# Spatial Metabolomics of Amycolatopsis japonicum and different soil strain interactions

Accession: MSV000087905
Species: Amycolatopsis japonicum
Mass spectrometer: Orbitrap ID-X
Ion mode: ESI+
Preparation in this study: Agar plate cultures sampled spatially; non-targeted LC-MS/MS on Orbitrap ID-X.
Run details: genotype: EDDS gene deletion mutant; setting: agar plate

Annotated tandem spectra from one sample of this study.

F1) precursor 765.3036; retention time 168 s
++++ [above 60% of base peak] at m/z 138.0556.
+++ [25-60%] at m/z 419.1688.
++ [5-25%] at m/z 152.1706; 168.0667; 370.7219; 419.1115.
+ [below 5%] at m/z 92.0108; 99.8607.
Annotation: No annotation.

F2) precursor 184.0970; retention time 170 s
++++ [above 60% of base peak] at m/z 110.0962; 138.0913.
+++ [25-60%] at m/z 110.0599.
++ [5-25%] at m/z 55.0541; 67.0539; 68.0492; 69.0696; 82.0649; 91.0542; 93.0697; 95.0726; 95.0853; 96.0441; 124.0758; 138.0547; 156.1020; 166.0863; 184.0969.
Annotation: Likely formula C9H13NO3 ([M+H]+, ion C9H14NO3+). Confidence 0.82.
Annotated peaks: 55.0541 C4H7+ | 67.0539 C5H7+ | 68.0492 C4H6N+ | 69.0696 C5H9+ | 82.0649 C5H8N+ | 91.0542 C7H7+ (C2H7NO3 lost) | 93.0697 C7H9+ (C2H5NO3 lost) | 95.0853 C7H11+ (C2H3NO3 lost) | 96.0441 C5H6NO+ (C4H8O2 lost) | 110.0599 C6H8NO+ (C3H6O2 lost) | 110.0962 C7H12N+ (C2H2O3 lost) | 124.0758 C7H10NO+ (C2H4O2 lost) | 138.0547 C7H8NO2+ (C2H6O lost) | 138.0913 C8H12NO+ (CH2O2 lost) | 156.1020 C8H14NO2+ (CO lost) | 166.0863 C9H12NO2+ (H2O lost) | 184.0969 precursor

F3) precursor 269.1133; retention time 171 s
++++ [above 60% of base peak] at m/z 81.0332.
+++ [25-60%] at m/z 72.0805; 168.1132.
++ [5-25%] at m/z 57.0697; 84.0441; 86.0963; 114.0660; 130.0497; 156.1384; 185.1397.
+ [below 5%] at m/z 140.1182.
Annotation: Likely formula C12H16N2O5 ([M+H]+, ion C12H17N2O5+). Likely class: Carboxylic acids and derivatives. Confidence 1.00.
Annotated peaks: 57.0697 C4H9+ | 72.0805 C4H10N+ | 81.0332 C5H5O+ | 84.0441 C4H6NO+ | 86.0963 C5H12N+ | 130.0497 C5H8NO3+
Ranked candidates for C12H16N2O5 [M+H]+: 20% CC(=O)NC(CCC(=O)NCc1ccco1)C(=O)O (in silico) | 80% not listed

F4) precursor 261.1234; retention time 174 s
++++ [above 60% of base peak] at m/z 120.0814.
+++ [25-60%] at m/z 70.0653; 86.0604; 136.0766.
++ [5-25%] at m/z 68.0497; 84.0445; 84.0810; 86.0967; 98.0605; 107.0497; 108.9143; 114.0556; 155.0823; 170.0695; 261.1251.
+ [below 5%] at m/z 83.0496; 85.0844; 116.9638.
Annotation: Likely formula C14H16N2O3 ([M+H]+, ion C14H17N2O3+). Likely class: Carboxylic acids and derivatives. Confidence 0.92.
Annotated peaks: 68.0497 C4H6N+ | 70.0653 C4H8N+ | 84.0445 C4H6NO+ | 84.0810 C5H10N+ | 86.0604 C4H8NO+ | 86.0967 C5H12N+ | 98.0605 C5H8NO+ | 107.0497 C7H7O+ | 114.0556 C5H8NO2+ | 120.0814 C8H10N+ | 261.1251 precursor
Ranked candidates for C14H16N2O3 [M+H]+: 30% cyclo(Phe-4-Hyp), O=C1C(Cc2ccccc2)N=C(O)C2CC(O)CN12 | 27% cyclo(tyrosyl-prolyl), O=C1NC(Cc2ccc(O)cc2)C(=O)N2CCCC12 | 9% cyclo(-L-Phe-D-6-Hyp), O=C1C(Cc2ccccc2)N=C(O)C2(O)CCCN12 | 3% O=C1NC(Cc2ccccc2)C(=O)N2CCC(O)C12 | 31% not listed

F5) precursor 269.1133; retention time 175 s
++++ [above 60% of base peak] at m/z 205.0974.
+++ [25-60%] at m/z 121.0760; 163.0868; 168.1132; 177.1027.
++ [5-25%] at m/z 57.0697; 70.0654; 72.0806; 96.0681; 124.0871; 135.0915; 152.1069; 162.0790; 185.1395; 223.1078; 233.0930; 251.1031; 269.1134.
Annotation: The ion is C12H17N2O5+. Confidence 0.97.
Annotated peaks: 57.0697 C4H9+ | 70.0654 C4H8N+ | 72.0806 C4H10N+ | 121.0760 C7H9N2+ | 135.0915 C8H11N2+ | 152.1069 C9H14NO+ | 163.0868 C9H11N2O+ | 177.1027 C10H13N2O+ (C2H4O4 lost) | 205.0974 C11H13N2O2+ (CH2O2 + H2O lost) | 223.1078 C11H15N2O3+ (CH2O2 lost) | 251.1031 C12H15N2O4+ (H2O lost) | 269.1134 precursor

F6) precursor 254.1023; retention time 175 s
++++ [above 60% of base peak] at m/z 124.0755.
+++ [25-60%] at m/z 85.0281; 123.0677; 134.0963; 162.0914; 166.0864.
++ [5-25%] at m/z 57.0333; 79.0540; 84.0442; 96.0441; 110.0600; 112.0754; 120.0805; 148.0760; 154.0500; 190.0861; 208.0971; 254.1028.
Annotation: The ion is C12H16NO5+. Confidence 1.00.
Annotated peaks: 57.0333 C3H5O+ | 79.0540 C6H7+ | 84.0442 C4H6NO+ | 85.0281 C4H5O2+ | 96.0441 C5H6NO+ | 110.0600 C6H8NO+ | 112.0754 C6H10NO+ | 120.0805 C8H10N+ | 123.0677 C7H9NO+• | 124.0755 C7H10NO+ | 134.0963 C9H12N+ | 148.0760 C9H10NO+ | 154.0500 C7H8NO3+ | 162.0914 C10H12NO+ (C2H4O4 lost) | 166.0864 C9H12NO2+ (C3H4O3 lost) | 190.0861 C11H12NO2+ (CH2O2 + H2O lost) | 208.0971 C11H14NO3+ (CH2O2 lost) | 254.1028 precursor

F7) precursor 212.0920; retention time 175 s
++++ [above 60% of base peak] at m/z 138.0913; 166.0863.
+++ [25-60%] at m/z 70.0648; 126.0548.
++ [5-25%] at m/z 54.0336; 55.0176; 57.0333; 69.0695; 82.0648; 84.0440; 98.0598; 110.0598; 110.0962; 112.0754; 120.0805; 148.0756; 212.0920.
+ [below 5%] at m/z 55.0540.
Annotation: Likely formula C10H13NO4 ([M+H]+, ion C10H14NO4+). Confidence 0.84.
Annotated peaks: 54.0336 C3H4N+ | 55.0176 C3H3O+ | 55.0540 C4H7+ | 57.0333 C3H5O+ | 69.0695 C5H9+ | 70.0648 C4H8N+ | 82.0648 C5H8N+ | 84.0440 C4H6NO+ | 98.0598 C5H8NO+ | 110.0598 C6H8NO+ | 110.0962 C7H12N+ | 112.0754 C6H10NO+ | 120.0805 C8H10N+ (C2H4O4 lost) | 126.0548 C6H8NO2+ (C4H6O2 lost) | 138.0913 C8H12NO+ (C2H2O3 lost) | 148.0756 C9H10NO+ (CH2O2 + H2O lost) | 166.0863 C9H12NO2+ (CH2O2 lost) | 212.0920 precursor

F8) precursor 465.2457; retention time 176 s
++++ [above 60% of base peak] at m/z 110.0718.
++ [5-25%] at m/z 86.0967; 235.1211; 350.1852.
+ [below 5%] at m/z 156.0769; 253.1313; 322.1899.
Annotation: No annotation.

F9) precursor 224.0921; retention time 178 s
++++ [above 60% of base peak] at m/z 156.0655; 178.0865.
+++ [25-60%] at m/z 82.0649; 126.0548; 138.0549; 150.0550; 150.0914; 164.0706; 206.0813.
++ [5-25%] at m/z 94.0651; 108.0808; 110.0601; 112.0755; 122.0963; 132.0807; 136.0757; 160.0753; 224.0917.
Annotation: Likely formula C11H13NO4 ([M+H]+, ion C11H14NO4+). Confidence 0.84.
Annotated peaks: 82.0649 C5H8N+ | 94.0651 C6H8N+ | 108.0808 C7H10N+ | 110.0601 C6H8NO+ | 112.0755 C6H10NO+ | 122.0963 C8H12N+ | 126.0548 C6H8NO2+ (C5H6O2 lost) | 132.0807 C9H10N+ (C2H4O4 lost) | 136.0757 C8H10NO+ (C3H4O3 lost) | 138.0549 C7H8NO2+ (C4H6O2 lost) | 150.0550 C8H8NO2+ (C3H6O2 lost) | 150.0914 C9H12NO+ (C2H2O3 lost) | 156.0655 C7H10NO3+ (C4H4O lost) | 160.0753 C10H10NO+ (CH2O2 + H2O lost) | 164.0706 C9H10NO2+ (C2H4O2 lost) | 178.0865 C10H12NO2+ (CH2O2 lost) | 206.0813 C11H12NO3+ (H2O lost) | 224.0917 precursor

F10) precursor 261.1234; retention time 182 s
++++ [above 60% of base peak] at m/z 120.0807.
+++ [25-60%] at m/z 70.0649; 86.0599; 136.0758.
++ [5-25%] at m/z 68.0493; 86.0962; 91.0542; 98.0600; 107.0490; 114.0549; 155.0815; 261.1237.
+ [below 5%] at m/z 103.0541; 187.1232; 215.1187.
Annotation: Likely formula C14H16N2O3 ([M+H]+, ion C14H17N2O3+). Likely class: Carboxylic acids and derivatives. Confidence 0.94.
Annotated peaks: 68.0493 C4H6N+ | 70.0649 C4H8N+ | 86.0599 C4H8NO+ | 86.0962 C5H12N+ | 91.0542 C7H7+ | 98.0600 C5H8NO+ | 107.0490 C7H7O+ | 114.0549 C5H8NO2+ | 120.0807 C8H10N+ | 136.0758 C8H10NO+ | 155.0815 C7H11N2O2+ | 261.1237 precursor
Ranked candidates for C14H16N2O3 [M+H]+: 30% cyclo(Phe-4-Hyp), O=C1C(Cc2ccccc2)N=C(O)C2CC(O)CN12 | 27% cyclo(tyrosyl-prolyl), O=C1NC(Cc2ccc(O)cc2)C(=O)N2CCCC12 | 9% cyclo(-L-Phe-D-6-Hyp), O=C1C(Cc2ccccc2)N=C(O)C2(O)CCCN12 | 3% O=C1NC(Cc2ccccc2)C(=O)N2CCC(O)C12 | 31% not listed

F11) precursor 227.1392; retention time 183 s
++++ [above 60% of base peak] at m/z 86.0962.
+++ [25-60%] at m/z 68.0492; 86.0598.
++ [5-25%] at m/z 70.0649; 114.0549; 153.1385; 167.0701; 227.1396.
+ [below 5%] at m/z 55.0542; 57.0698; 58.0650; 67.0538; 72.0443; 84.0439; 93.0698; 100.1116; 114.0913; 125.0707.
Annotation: Level 3: C11H18N2O3 | [M+H]+ | cyclo(L-Leu-L-4-Hyp) or isomer | CC(C)CC1NC(=O)C2CC(O)CN2C1=O. Compound class: Carboxylic acids and derivatives.
Annotated peaks: 58.0650 C3H8N+ | 67.0538 C5H7+ | 68.0492 C4H6N+ | 70.0649 C4H8N+ | 72.0443 C3H6NO+ | 86.0598 C4H8NO+ | 86.0962 C5H12N+ | 93.0698 C7H9+ | 114.0549 C5H8NO2+ | 114.0913 C6H12NO+ | 153.1385 C9H17N2+ (C2H2O3 lost) | 227.1396 precursor

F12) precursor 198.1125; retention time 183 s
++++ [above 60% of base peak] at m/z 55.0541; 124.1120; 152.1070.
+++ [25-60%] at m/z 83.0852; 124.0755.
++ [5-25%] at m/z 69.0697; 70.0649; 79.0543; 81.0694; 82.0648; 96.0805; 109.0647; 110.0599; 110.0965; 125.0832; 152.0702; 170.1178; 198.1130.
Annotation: The ion is C10H16NO3+. Confidence 1.00.
Annotated peaks: 55.0541 C4H7+ | 69.0697 C5H9+ | 70.0649 C4H8N+ | 79.0543 C6H7+ | 81.0694 C6H9+ | 82.0648 C5H8N+ | 83.0852 C6H11+ | 96.0805 C6H10N+ | 109.0647 C7H9O+ (C3H7NO2 lost) | 110.0599 C6H8NO+ (C4H8O2 lost) | 110.0965 C7H12N+ (C3H4O3 lost) | 124.0755 C7H10NO+ (C3H6O2 lost) | 124.1120 C8H14N+ (C2H2O3 lost) | 152.0702 C8H10NO2+ (C2H6O lost) | 152.1070 C9H14NO+ (CH2O2 lost) | 170.1178 C9H16NO2+ (CO lost) | 198.1130 precursor

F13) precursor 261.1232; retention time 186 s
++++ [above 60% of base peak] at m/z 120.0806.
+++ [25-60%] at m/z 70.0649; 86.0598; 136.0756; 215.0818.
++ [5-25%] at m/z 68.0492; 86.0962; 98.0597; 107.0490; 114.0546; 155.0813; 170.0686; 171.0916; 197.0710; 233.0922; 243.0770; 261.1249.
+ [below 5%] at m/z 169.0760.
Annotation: Likely formula C14H16N2O3 ([M+H]+, ion C14H17N2O3+). Likely class: Carboxylic acids and derivatives. Confidence 0.92.
Annotated peaks: 68.0492 C4H6N+ | 70.0649 C4H8N+ | 86.0598 C4H8NO+ | 86.0962 C5H12N+ | 98.0597 C5H8NO+ | 107.0490 C7H7O+ | 114.0546 C5H8NO2+ | 120.0806 C8H10N+ | 136.0756 C8H10NO+ | 155.0813 C7H11N2O2+ | 169.0760 C11H9N2+ (C3H8O3 lost) | 171.0916 C11H11N2+ (C3H6O3 lost) | 197.0710 C12H9N2O+ (C2H8O2 lost) | 215.0818 C12H11N2O2+ (C2H6O lost) | 233.0922 C12H13N2O3+ (C2H4 lost) | 261.1249 precursor
Ranked candidates for C14H16N2O3 [M+H]+: 30% cyclo(Phe-4-Hyp), O=C1C(Cc2ccccc2)N=C(O)C2CC(O)CN12 | 27% cyclo(tyrosyl-prolyl), O=C1NC(Cc2ccc(O)cc2)C(=O)N2CCCC12 | 9% cyclo(-L-Phe-D-6-Hyp), O=C1C(Cc2ccccc2)N=C(O)C2(O)CCCN12 | 3% O=C1NC(Cc2ccccc2)C(=O)N2CCC(O)C12 | 31% not listed

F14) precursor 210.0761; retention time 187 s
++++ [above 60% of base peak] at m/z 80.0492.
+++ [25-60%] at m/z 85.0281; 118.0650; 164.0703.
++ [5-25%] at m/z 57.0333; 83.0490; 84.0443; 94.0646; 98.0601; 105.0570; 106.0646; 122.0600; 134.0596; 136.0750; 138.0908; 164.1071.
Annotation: The ion is C10H12NO4+. Confidence 1.00.
Annotated peaks: 57.0333 C3H5O+ | 80.0492 C5H6N+ | 83.0490 C5H7O+ | 84.0443 C4H6NO+ | 85.0281 C4H5O2+ | 94.0646 C6H8N+ | 98.0601 C5H8NO+ | 106.0646 C7H8N+ | 118.0650 C8H8N+ (C2H4O4 lost) | 122.0600 C7H8NO+ (C3H4O3 lost) | 134.0596 C8H8NO+ (C2H4O3 lost) | 136.0750 C8H10NO+ (C2H2O3 lost) | 138.0908 C8H12NO+ (C2O3 lost) | 164.0703 C9H10NO2+ (CH2O2 lost)

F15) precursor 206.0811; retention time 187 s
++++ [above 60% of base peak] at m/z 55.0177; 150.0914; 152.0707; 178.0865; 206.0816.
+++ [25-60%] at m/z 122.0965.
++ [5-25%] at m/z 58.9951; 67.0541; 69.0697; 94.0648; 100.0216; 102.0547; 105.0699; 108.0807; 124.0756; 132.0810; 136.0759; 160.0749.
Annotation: The ion is C11H12NO3+. Confidence 0.99.
Annotated peaks: 55.0177 C3H3O+ | 67.0541 C5H7+ | 69.0697 C5H9+ | 94.0648 C6H8N+ | 102.0547 C4H8NO2+ | 105.0699 C8H9+ | 108.0807 C7H10N+ (C4H2O3 lost) | 122.0965 C8H12N+ (C3O3 lost) | 124.0756 C7H10NO+ (C4H2O2 lost) | 132.0810 C9H10N+ (C2H2O3 lost) | 136.0759 C8H10NO+ (C3H2O2 lost) | 150.0914 C9H12NO+ (C2O2 lost) | 152.0707 C8H10NO2+ (C3H2O lost) | 160.0749 C10H10NO+ (CH2O2 lost) | 178.0865 C10H12NO2+ (CO lost) | 206.0816 precursor

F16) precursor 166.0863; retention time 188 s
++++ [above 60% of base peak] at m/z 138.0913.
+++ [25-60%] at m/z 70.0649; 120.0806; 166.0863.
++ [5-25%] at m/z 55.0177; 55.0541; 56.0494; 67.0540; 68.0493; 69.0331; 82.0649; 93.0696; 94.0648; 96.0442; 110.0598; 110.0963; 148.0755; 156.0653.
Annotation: The ion is C9H12NO2+. Confidence 1.00.
Annotated peaks: 55.0177 C3H3O+ | 55.0541 C4H7+ | 56.0494 C3H6N+ | 67.0540 C5H7+ (C4H5NO2 lost) | 68.0493 C4H6N+ (C5H6O2 lost) | 69.0331 C4H5O+ (C5H7NO lost) | 70.0649 C4H8N+ (C5H4O2 lost) | 82.0649 C5H8N+ (C4H4O2 lost) | 93.0696 C7H9+ (C2H3NO2 lost) | 94.0648 C6H8N+ (C3H4O2 lost) | 96.0442 C5H6NO+ (C4H6O lost) | 110.0598 C6H8NO+ (C3H4O lost) | 110.0963 C7H12N+ (C2O2 lost) | 120.0806 C8H10N+ (CH2O2 lost) | 138.0913 C8H12NO+ (CO lost) | 148.0755 C9H10NO+ (H2O lost) | 166.0863 precursor

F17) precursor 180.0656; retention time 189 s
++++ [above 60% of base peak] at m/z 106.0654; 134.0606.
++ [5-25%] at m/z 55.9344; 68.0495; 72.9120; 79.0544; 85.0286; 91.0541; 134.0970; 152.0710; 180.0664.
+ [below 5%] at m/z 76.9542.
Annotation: The ion is C9H10NO3+. Confidence 1.00.
Annotated peaks: 68.0495 C4H6N+ | 79.0544 C6H7+ | 85.0286 C4H5O2+ (C5H5NO lost) | 91.0541 C7H7+ (C2H3NO3 lost) | 106.0654 C7H8N+ (C2H2O3 lost) | 134.0606 C8H8NO+ (CH2O2 lost) | 152.0710 C8H10NO2+ (CO lost) | 180.0664 precursor
Ranked candidates: 21% 2-pyrrol-1-ylpentanedioic acid, O=C(O)CCC(C(=O)O)n1cccc1 as [M+H-H2O]+ | 3% 8-oxo-6,7-dihydro-5H-indolizine-5-carboxylic acid, O=C1CCC(C(=O)O)n2cccc21 as [M+H]+ | 76% not listed

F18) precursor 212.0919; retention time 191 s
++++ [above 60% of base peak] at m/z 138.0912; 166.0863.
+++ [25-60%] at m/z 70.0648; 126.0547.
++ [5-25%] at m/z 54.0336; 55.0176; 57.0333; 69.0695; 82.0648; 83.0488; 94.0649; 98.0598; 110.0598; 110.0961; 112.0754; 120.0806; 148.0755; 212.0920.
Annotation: The ion is C10H14NO4+. Confidence 0.99.
Annotated peaks: 54.0336 C3H4N+ | 55.0176 C3H3O+ | 57.0333 C3H5O+ | 69.0695 C5H9+ | 70.0648 C4H8N+ | 82.0648 C5H8N+ | 83.0488 C5H7O+ | 94.0649 C6H8N+ | 98.0598 C5H8NO+ | 110.0598 C6H8NO+ | 110.0961 C7H12N+ | 112.0754 C6H10NO+ | 120.0806 C8H10N+ (C2H4O4 lost) | 126.0547 C6H8NO2+ (C4H6O2 lost) | 138.0912 C8H12NO+ (C2H2O3 lost) | 148.0755 C9H10NO+ (CH2O2 + H2O lost) | 166.0863 C9H12NO2+ (CH2O2 lost) | 212.0920 precursor

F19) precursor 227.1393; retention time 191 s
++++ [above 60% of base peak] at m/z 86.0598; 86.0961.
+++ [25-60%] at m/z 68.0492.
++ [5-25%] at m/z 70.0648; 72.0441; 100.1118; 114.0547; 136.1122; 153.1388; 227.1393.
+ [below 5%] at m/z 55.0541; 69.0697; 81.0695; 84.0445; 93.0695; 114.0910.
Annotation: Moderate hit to cyclo(L-Leu-L-4-Hyp), CC(C)CC1NC(=O)C2CC(O)CN2C1=O; C11H18N2O3 as [M+H]+. The formula is firmer than the structure. (Carboxylic acids and derivatives).
Annotated peaks: 68.0492 C4H6N+ | 69.0697 C5H9+ | 70.0648 C4H8N+ | 72.0441 C3H6NO+ | 81.0695 C6H9+ | 86.0598 C4H8NO+ | 86.0961 C5H12N+ | 93.0695 C7H9+ | 114.0547 C5H8NO2+ | 114.0910 C6H12NO+ | 136.1122 C9H14N+ (C2H5NO3 lost) | 153.1388 C9H17N2+ (C2H2O3 lost) | 227.1393 precursor

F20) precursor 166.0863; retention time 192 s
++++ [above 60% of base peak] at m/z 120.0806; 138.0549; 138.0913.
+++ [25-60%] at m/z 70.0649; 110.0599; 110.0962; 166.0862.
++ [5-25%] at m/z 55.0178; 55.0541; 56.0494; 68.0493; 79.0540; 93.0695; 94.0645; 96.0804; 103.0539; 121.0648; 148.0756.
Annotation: The ion is C9H12NO2+. Confidence 0.99.
Annotated peaks: 55.0178 C3H3O+ | 55.0541 C4H7+ | 56.0494 C3H6N+ | 68.0493 C4H6N+ (C5H6O2 lost) | 70.0649 C4H8N+ (C5H4O2 lost) | 79.0540 C6H7+ (C3H5NO2 lost) | 93.0695 C7H9+ (C2H3NO2 lost) | 94.0645 C6H8N+ (C3H4O2 lost) | 96.0804 C6H10N+ (C3H2O2 lost) | 103.0539 C8H7+ (CH5NO2 lost) | 110.0599 C6H8NO+ (C3H4O lost) | 110.0962 C7H12N+ (C2O2 lost) | 120.0806 C8H10N+ (CH2O2 lost) | 121.0648 C8H9O+ (CH3NO lost) | 138.0549 C7H8NO2+ (C2H4 lost) | 138.0913 C8H12NO+ (CO lost) | 148.0756 C9H10NO+ (H2O lost) | 166.0862 precursor

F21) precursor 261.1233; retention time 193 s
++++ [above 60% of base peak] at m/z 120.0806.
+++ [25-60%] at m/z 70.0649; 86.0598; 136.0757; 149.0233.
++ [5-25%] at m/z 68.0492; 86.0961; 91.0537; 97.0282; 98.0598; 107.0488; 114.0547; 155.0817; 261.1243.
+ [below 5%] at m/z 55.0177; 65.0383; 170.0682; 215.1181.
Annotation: The ion is C14H17N2O3+. Likely class: Carboxylic acids and derivatives. Confidence 1.00.
Annotated peaks: 65.0383 C5H5+ | 68.0492 C4H6N+ | 70.0649 C4H8N+ | 86.0598 C4H8NO+ | 86.0961 C5H12N+ | 91.0537 C7H7+ | 97.0282 C5H5O2+ | 98.0598 C5H8NO+ | 107.0488 C7H7O+ | 114.0547 C5H8NO2+ | 120.0806 C8H10N+ | 136.0757 C8H10NO+ | 149.0233 C8H5O3+ | 155.0817 C7H11N2O2+ | 261.1243 precursor

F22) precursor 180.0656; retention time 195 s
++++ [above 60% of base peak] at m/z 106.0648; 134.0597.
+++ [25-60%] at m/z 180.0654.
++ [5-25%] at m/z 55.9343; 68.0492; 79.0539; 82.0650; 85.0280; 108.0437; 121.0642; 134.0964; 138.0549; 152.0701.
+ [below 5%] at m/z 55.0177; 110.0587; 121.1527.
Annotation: The ion is C9H10NO3+. Confidence 1.00.
Annotated peaks: 55.0177 C3H3O+ | 68.0492 C4H6N+ | 79.0539 C6H7+ | 82.0650 C5H8N+ (C4H2O3 lost) | 85.0280 C4H5O2+ (C5H5NO lost) | 106.0648 C7H8N+ (C2H2O3 lost) | 108.0437 C6H6NO+ (C3H4O2 lost) | 121.0642 C8H9O+ (CHNO2 lost) | 134.0597 C8H8NO+ (CH2O2 lost) | 138.0549 C7H8NO2+ (C2H2O lost) | 152.0701 C8H10NO2+ (CO lost) | 180.0654 precursor
Ranked candidates: 21% 2-pyrrol-1-ylpentanedioic acid, O=C(O)CCC(C(=O)O)n1cccc1 as [M+H-H2O]+ | 3% 8-oxo-6,7-dihydro-5H-indolizine-5-carboxylic acid, O=C1CCC(C(=O)O)n2cccc21 as [M+H]+ | 76% not listed

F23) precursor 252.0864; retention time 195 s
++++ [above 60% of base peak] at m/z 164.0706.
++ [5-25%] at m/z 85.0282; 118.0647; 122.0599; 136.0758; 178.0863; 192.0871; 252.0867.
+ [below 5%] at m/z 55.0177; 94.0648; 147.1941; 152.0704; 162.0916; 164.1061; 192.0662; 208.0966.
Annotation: Likely formula C12H13NO5 ([M+H]+, ion C12H14NO5+). Confidence 0.80.
Annotated peaks: 55.0177 C3H3O+ | 85.0282 C4H5O2+ | 94.0648 C6H8N+ | 118.0647 C8H8N+ | 122.0599 C7H8NO+ | 136.0758 C8H10NO+ | 152.0704 C8H10NO2+ | 164.0706 C9H10NO2+ (C3H4O3 lost) | 178.0863 C10H12NO2+ (C2H2O3 lost) | 192.0662 C10H10NO3+ (C2H4O2 lost) | 252.0867 precursor
Ranked candidates for C12H13NO5 [M+H]+: 14% O=C1OC(CO)CN1c1ccc2c(c1)OCCO2 | 6% C=CCC(C=O)=C1OC2CC(=O)N2C1C(=O)OC | 6% COC(=O)C1CCC(=O)N1CC(=O)c1ccco1 | 74% not listed

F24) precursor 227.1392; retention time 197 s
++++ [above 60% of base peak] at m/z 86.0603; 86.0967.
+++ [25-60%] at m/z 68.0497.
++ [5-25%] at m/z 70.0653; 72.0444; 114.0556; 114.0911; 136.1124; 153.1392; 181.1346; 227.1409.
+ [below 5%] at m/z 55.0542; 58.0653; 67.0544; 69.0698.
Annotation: Level 3: C11H18N2O3 | [M+H]+ | cyclo(L-Leu-L-4-Hyp) or isomer | C1C(O)CC2C(=O)NC(CC(C)C)C(=O)N12. Compound class: Organic acids and derivatives / Carboxylic acids and derivatives.
Annotated peaks: 58.0653 C3H8N+ | 67.0544 C5H7+ | 68.0497 C4H6N+ | 69.0698 C5H9+ | 70.0653 C4H8N+ | 72.0444 C3H6NO+ | 86.0603 C4H8NO+ | 86.0967 C5H12N+ | 114.0556 C5H8NO2+ | 114.0911 C6H12NO+ | 136.1124 C9H14N+ (C2H5NO3 lost) | 153.1392 C9H17N2+ (C2H2O3 lost) | 227.1409 precursor

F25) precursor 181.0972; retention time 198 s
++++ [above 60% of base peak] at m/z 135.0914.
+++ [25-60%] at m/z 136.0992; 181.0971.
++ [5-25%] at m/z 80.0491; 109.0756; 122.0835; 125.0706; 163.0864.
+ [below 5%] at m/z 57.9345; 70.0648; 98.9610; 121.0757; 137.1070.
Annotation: The ion is C9H13N2O2+. Likely class: Diazines. Confidence 1.00.
Annotated peaks: 80.0491 C5H6N+ | 109.0756 C6H9N2+ (C3H4O2 lost) | 121.0757 C7H9N2+ (C2H4O2 lost) | 122.0835 C7H10N2+• | 125.0706 C6H9N2O+ (C3H4O lost) | 135.0914 C8H11N2+ (CH2O2 lost) | 136.0992 C8H12N2+• | 163.0864 C9H11N2O+ (H2O lost) | 181.0971 precursor

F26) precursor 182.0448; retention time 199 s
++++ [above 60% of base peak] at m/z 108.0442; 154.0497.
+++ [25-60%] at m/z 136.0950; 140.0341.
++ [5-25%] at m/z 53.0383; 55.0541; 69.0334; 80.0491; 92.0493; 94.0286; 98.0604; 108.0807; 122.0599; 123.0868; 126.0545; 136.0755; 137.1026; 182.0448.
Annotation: The ion is C8H8NO4+. Confidence 1.00.
Annotated peaks: 53.0383 C4H5+ | 69.0334 C4H5O+ | 80.0491 C5H6N+ | 92.0493 C6H6N+ (C2H2O4 lost) | 94.0286 C5H4NO+ (C3H4O3 lost) | 98.0604 C5H8NO+ (C3O3 lost) | 108.0442 C6H6NO+ (C2H2O3 lost) | 126.0545 C6H8NO2+ (C2O2 lost) | 140.0341 C6H6NO3+ (C2H2O lost) | 154.0497 C7H8NO3+ (CO lost) | 182.0448 precursor
Ranked candidates for C8H9NO5 [M+H-H2O]+: 17% Clavulanic acid, O=C(O)C1C(=CCO)OC2CC(=O)N21 | 83% not listed

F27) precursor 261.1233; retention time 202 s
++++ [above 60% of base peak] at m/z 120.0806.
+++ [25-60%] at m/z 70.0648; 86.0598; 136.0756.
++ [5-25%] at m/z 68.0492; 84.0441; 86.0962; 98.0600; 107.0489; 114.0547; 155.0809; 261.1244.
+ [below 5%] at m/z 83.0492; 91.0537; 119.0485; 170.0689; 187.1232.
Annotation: Likely formula C14H16N2O3 ([M+H]+, ion C14H17N2O3+). Likely class: Carboxylic acids and derivatives. Confidence 0.94.
Annotated peaks: 68.0492 C4H6N+ | 70.0648 C4H8N+ | 84.0441 C4H6NO+ | 86.0598 C4H8NO+ | 86.0962 C5H12N+ | 98.0600 C5H8NO+ | 107.0489 C7H7O+ | 114.0547 C5H8NO2+ | 120.0806 C8H10N+ | 136.0756 C8H10NO+ | 155.0809 C7H11N2O2+ | 261.1244 precursor
Ranked candidates for C14H16N2O3 [M+H]+: 30% cyclo(Phe-4-Hyp), O=C1C(Cc2ccccc2)N=C(O)C2CC(O)CN12 | 27% cyclo(tyrosyl-prolyl), O=C1NC(Cc2ccc(O)cc2)C(=O)N2CCCC12 | 9% cyclo(-L-Phe-D-6-Hyp), O=C1C(Cc2ccccc2)N=C(O)C2(O)CCCN12 | 3% O=C1NC(Cc2ccccc2)C(=O)N2CCC(O)C12 | 31% not listed

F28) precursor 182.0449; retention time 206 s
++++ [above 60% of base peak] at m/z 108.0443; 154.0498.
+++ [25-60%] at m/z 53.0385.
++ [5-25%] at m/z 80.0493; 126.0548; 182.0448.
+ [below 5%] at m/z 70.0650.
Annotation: The ion is C8H8NO4+. Likely class: Pyridines and derivatives. Confidence 1.00.
Annotated peaks: 53.0385 C4H5+ | 80.0493 C5H6N+ | 108.0443 C6H6NO+ (C2H2O3 lost) | 126.0548 C6H8NO2+ (C2O2 lost) | 154.0498 C7H8NO3+ (CO lost) | 182.0448 precursor

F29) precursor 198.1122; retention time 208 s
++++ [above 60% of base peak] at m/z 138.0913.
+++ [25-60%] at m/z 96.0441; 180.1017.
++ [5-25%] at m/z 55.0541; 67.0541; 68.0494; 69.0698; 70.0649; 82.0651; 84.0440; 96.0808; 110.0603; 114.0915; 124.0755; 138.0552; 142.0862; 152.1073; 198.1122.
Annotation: The ion is C10H16NO3+. Confidence 0.99.
Annotated peaks: 55.0541 C4H7+ | 67.0541 C5H7+ | 68.0494 C4H6N+ | 69.0698 C5H9+ | 70.0649 C4H8N+ | 82.0651 C5H8N+ | 84.0440 C4H6NO+ | 96.0441 C5H6NO+ | 96.0808 C6H10N+ | 110.0603 C6H8NO+ (C4H8O2 lost) | 114.0915 C6H12NO+ (C4H4O2 lost) | 124.0755 C7H10NO+ (C3H6O2 lost) | 138.0552 C7H8NO2+ (C3H8O lost) | 138.0913 C8H12NO+ (C2H4O2 lost) | 142.0862 C7H12NO2+ (C3H4O lost) | 152.1073 C9H14NO+ (CH2O2 lost) | 180.1017 C10H14NO2+ (H2O lost) | 198.1122 precursor
